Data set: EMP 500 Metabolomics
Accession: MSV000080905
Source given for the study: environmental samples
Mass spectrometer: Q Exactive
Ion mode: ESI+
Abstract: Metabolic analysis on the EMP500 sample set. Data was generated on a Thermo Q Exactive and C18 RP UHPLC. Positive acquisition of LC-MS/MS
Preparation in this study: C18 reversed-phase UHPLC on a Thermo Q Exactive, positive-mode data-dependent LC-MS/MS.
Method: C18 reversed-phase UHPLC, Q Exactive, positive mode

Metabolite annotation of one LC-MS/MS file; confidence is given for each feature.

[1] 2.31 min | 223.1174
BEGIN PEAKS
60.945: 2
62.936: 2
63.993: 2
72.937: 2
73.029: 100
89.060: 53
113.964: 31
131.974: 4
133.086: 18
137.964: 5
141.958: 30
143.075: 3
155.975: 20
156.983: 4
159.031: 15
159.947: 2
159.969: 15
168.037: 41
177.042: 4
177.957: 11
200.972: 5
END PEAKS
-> Likely formula C9H18O6 ([M+H]+, ion C9H19O6+). Estimated probability 0.92.
Structure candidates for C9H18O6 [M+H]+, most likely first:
2-[2-[2-(2-hydroxyethoxy)ethoxy]ethoxy]ethyl formate, O=COCCOCCOCCOCCO: 62%
not listed: 38%
Peak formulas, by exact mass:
73.029 C3H5O2+
89.060 C4H9O2+
133.086 C6H13O3+ (C3H6O3 lost)

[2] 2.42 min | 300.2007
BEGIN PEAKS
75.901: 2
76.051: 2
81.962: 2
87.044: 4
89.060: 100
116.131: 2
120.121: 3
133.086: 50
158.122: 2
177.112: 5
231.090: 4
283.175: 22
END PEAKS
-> Hexaethylene glycol, OCCOCCOCCOCCOCCOCCO; C12H26O7, [M+NH4]+. No standard was run. Estimated probability 0.93.
Structure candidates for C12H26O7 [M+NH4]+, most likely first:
Hexaethylene glycol, OCCOCCOCCOCCOCCOCCO: 93%
not listed: 7%
Peak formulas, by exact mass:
89.060 C4H9O2+ (*CCOCCO)
133.086 C6H13O3+ (*CCOCCOCCO)
283.175 C12H27O7+ (NH3 lost)

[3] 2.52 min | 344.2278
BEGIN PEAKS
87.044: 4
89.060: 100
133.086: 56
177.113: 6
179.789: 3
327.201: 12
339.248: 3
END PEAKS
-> heptaethylene glycol, OCCOCCOCCOCCOCCOCCOCCO; C14H30O8, [M+NH4]+. No standard was run. Class: Organooxygen compounds. Estimated probability 0.96.
Structure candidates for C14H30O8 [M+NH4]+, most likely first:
heptaethylene glycol, OCCOCCOCCOCCOCCOCCOCCO: 96%
not listed: 4%
Peak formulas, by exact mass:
87.044 C4H7O2+
89.060 C4H9O2+ (*CCOCCO)
133.086 C6H13O3+ (*CCOCCOCCO)
177.113 C8H17O4+ (*CCOCCOCCOCCO)
327.201 C14H31O8+ (NH3 lost)

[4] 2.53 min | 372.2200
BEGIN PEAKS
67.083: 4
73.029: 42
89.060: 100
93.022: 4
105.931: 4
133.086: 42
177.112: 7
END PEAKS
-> Likely formula C15H30O9 ([M+NH4]+, ion C15H34NO9+). Class: Carboxylic acids and derivatives. Estimated probability 0.97.
Structure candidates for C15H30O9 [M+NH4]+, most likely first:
O=COCCOCCOCCOCCOCCOCCOCCO (in silico): 22%
O=C(O)CCOCCOCCOCCOCCOCCOCCO: 5%
not listed: 73%
Peak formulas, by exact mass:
73.029 C3H5O2+
89.060 C4H9O2+
133.086 C6H13O3+
177.112 C8H17O4+

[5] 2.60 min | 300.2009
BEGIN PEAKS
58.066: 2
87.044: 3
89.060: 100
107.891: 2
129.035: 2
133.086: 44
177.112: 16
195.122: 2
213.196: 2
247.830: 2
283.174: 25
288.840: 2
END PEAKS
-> Hexaethylene glycol, OCCOCCOCCOCCOCCOCCO; C12H26O7, [M+NH4]+. No standard was run. Estimated probability 0.94.
Structure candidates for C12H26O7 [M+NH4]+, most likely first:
Hexaethylene glycol, OCCOCCOCCOCCOCCOCCO: 94%
not listed: 6%
Peak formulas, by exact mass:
89.060 C4H9O2+ (*CCOCCO)
133.086 C6H13O3+ (*CCOCCOCCO)
283.174 C12H27O7+ (NH3 lost)

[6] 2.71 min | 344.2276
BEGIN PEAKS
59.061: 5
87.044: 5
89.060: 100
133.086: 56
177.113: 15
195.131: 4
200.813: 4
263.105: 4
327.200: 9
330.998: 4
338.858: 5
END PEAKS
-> heptaethylene glycol, OCCOCCOCCOCCOCCOCCOCCO; C14H30O8, [M+NH4]+. No standard was run. Estimated probability 0.94.
Structure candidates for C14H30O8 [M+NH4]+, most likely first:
heptaethylene glycol, OCCOCCOCCOCCOCCOCCOCCO: 94%
not listed: 6%
Peak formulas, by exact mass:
87.044 C4H7O2+
89.060 C4H9O2+ (*CCOCCO)
133.086 C6H13O3+ (*CCOCCOCCO)
177.113 C8H17O4+ (*CCOCCOCCOCCO)
327.200 C14H31O8+ (NH3 lost)

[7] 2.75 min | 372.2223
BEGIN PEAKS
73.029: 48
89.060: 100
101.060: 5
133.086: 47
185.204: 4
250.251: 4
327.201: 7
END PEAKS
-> Likely formula C15H30O9 ([M+NH4]+, ion C15H34NO9+). Class: Carboxylic acids and derivatives. Estimated probability 0.98.
Structure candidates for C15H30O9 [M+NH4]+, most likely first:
O=COCCOCCOCCOCCOCCOCCOCCO (in silico): 22%
O=C(O)CCOCCOCCOCCOCCOCCOCCO: 5%
not listed: 73%
Peak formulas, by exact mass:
73.029 C3H5O2+
89.060 C4H9O2+
101.060 C5H9O2+
133.086 C6H13O3+
327.201 C14H31O8+ (CH3NO lost)

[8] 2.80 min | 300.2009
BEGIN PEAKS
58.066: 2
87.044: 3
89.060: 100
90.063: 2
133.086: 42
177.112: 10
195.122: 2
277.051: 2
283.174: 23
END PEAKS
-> Hexaethylene glycol, OCCOCCOCCOCCOCCOCCO; C12H26O7, [M+NH4]+. No standard was run. Class: Organooxygen compounds. Estimated probability 0.94.
Structure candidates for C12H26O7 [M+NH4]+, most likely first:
Hexaethylene glycol, OCCOCCOCCOCCOCCOCCO: 94%
not listed: 6%
Peak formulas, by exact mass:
89.060 C4H9O2+ (*CCOCCO)
133.086 C6H13O3+ (*CCOCCOCCO)
283.174 C12H27O7+ (NH3 lost)

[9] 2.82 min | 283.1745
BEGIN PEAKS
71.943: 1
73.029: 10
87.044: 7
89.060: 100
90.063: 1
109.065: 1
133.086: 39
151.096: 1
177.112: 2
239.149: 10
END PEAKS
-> [M+H]+ of Hexaethylene glycol (C12H26O7); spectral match. OCCOCCOCCOCCOCCOCCO Stereochemistry is not determined. Class: Organic oxygen compounds / Organooxygen compounds. Possibly an in-source product of 8.
Peak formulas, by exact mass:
87.044 C4H7O2+
89.060 C4H9O2+ (*CCOCCO)
133.086 C6H13O3+ (*CCOCCOCCO)
151.096 C6H15O4+ (*OCCOCCOCCO)
177.112 C8H17O4+ (*CCOCCOCCOCCO)
239.149 C10H23O6+ (C2H4O lost)

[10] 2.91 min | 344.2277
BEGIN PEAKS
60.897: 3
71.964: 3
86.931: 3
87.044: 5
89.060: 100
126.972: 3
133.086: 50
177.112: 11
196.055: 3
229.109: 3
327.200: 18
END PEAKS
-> heptaethylene glycol, OCCOCCOCCOCCOCCOCCOCCO; C14H30O8, [M+NH4]+. No standard was run. Estimated probability 0.95.
Structure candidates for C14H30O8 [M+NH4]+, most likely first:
heptaethylene glycol, OCCOCCOCCOCCOCCOCCOCCO: 95%
not listed: 5%
Peak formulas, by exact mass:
87.044 C4H7O2+
89.060 C4H9O2+ (*CCOCCO)
133.086 C6H13O3+ (*CCOCCOCCO)
177.112 C8H17O4+ (*CCOCCOCCOCCO)
327.200 C14H31O8+ (NH3 lost)

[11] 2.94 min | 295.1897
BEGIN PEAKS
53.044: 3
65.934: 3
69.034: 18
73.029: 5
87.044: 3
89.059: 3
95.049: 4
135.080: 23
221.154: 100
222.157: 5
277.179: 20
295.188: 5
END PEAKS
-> Likely formula C17H26O4 ([M+H]+, ion C17H27O4+). Estimated probability 0.91.
Structure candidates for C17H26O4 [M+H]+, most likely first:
CCCCCCCC(O)C#CC#CC=COCC(O)CO: 30%
not listed: 70%
Peak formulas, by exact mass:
69.034 C4H5O+
73.029 C3H5O2+
95.049 C6H7O+
135.080 C9H11O+
221.154 C14H21O2+ (C3H6O2 lost)
277.179 C17H25O3+ (H2O lost)
295.188 precursor

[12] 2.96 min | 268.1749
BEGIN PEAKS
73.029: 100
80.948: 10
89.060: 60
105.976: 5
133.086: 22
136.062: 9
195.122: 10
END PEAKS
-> Likely formula C11H22O6 ([M+NH4]+, ion C11H26NO6+). Estimated probability 0.98.
Structure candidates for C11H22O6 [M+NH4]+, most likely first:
CCOCCOCCOCCOCCOC=O (in silico): 10%
3-[2-[2-[2-(2-hydroxyethoxy)ethoxy]ethoxy]ethoxy]propanal, O=CCCOCCOCCOCCOCCO: 9%
2-[2-[2-[2-(oxiran-2-ylmethoxy)ethoxy]ethoxy]ethoxy]ethanol, OCCOCCOCCOCCOCC1CO1: 4%
not listed: 77%
Peak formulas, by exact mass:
73.029 C3H5O2+
89.060 C4H9O2+
133.086 C6H13O3+
195.122 C8H19O5+ (C3H7NO lost)

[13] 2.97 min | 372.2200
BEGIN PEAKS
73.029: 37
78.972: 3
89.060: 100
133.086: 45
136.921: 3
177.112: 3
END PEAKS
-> Likely formula C15H30O9 ([M+NH4]+, ion C15H34NO9+). Class: Carboxylic acids and derivatives. Estimated probability 0.97.
Structure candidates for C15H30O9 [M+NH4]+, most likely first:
O=COCCOCCOCCOCCOCCOCCOCCO (in silico): 22%
O=C(O)CCOCCOCCOCCOCCOCCOCCO: 5%
not listed: 73%
Peak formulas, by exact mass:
73.029 C3H5O2+
89.060 C4H9O2+
133.086 C6H13O3+

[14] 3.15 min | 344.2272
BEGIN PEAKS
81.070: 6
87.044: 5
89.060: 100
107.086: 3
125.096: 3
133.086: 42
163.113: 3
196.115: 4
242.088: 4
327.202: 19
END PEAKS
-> heptaethylene glycol, OCCOCCOCCOCCOCCOCCOCCO; C14H30O8, [M+NH4]+. No standard was run. Class: Organooxygen compounds. Estimated probability 0.94.
Structure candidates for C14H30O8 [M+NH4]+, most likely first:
heptaethylene glycol, OCCOCCOCCOCCOCCOCCOCCO: 94%
not listed: 6%
Peak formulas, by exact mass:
81.070 C6H9+
87.044 C4H7O2+
89.060 C4H9O2+ (*CCOCCO)
133.086 C6H13O3+ (*CCOCCOCCO)
327.202 C14H31O8+ (NH3 lost)

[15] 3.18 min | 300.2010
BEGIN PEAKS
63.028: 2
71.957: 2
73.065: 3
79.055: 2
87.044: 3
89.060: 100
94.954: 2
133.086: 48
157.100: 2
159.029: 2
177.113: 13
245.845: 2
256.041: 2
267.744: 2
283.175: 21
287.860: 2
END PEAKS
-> Hexaethylene glycol, OCCOCCOCCOCCOCCOCCO; C12H26O7, [M+NH4]+. No standard was run. Class: Organooxygen compounds. Estimated probability 0.93.
Structure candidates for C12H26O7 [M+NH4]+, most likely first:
Hexaethylene glycol, OCCOCCOCCOCCOCCOCCO: 93%
not listed: 7%
Peak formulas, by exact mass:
89.060 C4H9O2+ (*CCOCCO)
133.086 C6H13O3+ (*CCOCCOCCO)
283.175 C12H27O7+ (NH3 lost)

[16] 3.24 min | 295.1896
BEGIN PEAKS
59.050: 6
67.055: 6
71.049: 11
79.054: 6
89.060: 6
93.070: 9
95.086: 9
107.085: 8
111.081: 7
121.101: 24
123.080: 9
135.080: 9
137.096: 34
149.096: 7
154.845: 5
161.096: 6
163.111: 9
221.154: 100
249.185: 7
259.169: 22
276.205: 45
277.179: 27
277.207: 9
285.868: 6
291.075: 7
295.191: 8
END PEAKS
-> Likely formula C17H26O4 ([M+H]+, ion C17H27O4+). Estimated probability 0.91.
Structure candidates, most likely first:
Methynolide, CCC1OC(=O)C(C)C(O)C(C)CC(C)C(=O)C=CC1(C)O as [M+H-H2O]+: 7%
CCC1OC(=O)C(C)C(O)C(C)CC(C)C(=O)C#CC1C as [M+H]+: 6%
not listed: 87%
Peak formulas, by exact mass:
59.050 C3H7O+
67.055 C5H7+
71.049 C4H7O+
79.054 C6H7+
93.070 C7H9+
95.086 C7H11+
107.085 C8H11+
111.081 C7H11O+
121.101 C9H13+
123.080 C8H11O+
135.080 C9H11O+
137.096 C9H13O+
149.096 C10H13O+
161.096 C11H13O+
221.154 C14H21O2+ (C3H6O2 lost)
249.185 C16H25O2+ (CH2O2 lost)
259.169 C17H23O2+ (2 H2O lost)
277.179 C17H25O3+ (H2O lost)
295.191 precursor

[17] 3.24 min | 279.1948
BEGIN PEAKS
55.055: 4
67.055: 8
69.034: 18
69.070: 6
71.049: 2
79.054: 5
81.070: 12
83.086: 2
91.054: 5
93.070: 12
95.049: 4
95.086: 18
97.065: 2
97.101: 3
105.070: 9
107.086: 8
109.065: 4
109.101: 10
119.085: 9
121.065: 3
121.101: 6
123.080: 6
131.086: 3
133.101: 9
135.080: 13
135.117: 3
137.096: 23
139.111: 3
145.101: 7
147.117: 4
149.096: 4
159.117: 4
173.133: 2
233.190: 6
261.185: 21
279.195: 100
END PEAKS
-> The ion is C17H27O3+. Estimated probability 0.99.
Peak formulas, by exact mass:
55.055 C4H7+
67.055 C5H7+
69.034 C4H5O+
69.070 C5H9+
71.049 C4H7O+
79.054 C6H7+
81.070 C6H9+
83.086 C6H11+
91.054 C7H7+
93.070 C7H9+
95.049 C6H7O+
95.086 C7H11+
97.065 C6H9O+
97.101 C7H13+
105.070 C8H9+
107.086 C8H11+
109.065 C7H9O+
109.101 C8H13+
119.085 C9H11+
121.065 C8H9O+
121.101 C9H13+
123.080 C8H11O+
131.086 C10H11+
133.101 C10H13+
135.080 C9H11O+
135.117 C10H15+
137.096 C9H13O+
139.111 C9H15O+
145.101 C11H13+
147.117 C11H15+
149.096 C10H13O+
159.117 C12H15+
173.133 C13H17+
233.190 C16H25O+ (CH2O2 lost)
261.185 C17H25O2+ (H2O lost)
279.195 precursor

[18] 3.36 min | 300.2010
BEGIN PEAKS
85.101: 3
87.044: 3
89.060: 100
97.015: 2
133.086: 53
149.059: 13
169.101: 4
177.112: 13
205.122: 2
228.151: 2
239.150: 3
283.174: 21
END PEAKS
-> Hexaethylene glycol, OCCOCCOCCOCCOCCOCCO; C12H26O7, [M+NH4]+. No standard was run. Estimated probability 0.93.
Structure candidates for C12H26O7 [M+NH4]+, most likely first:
Hexaethylene glycol, OCCOCCOCCOCCOCCOCCO: 93%
not listed: 7%
Peak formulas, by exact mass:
89.060 C4H9O2+ (*CCOCCO)
133.086 C6H13O3+ (*CCOCCOCCO)
149.059 C9H9O2+
283.174 C12H27O7+ (NH3 lost)
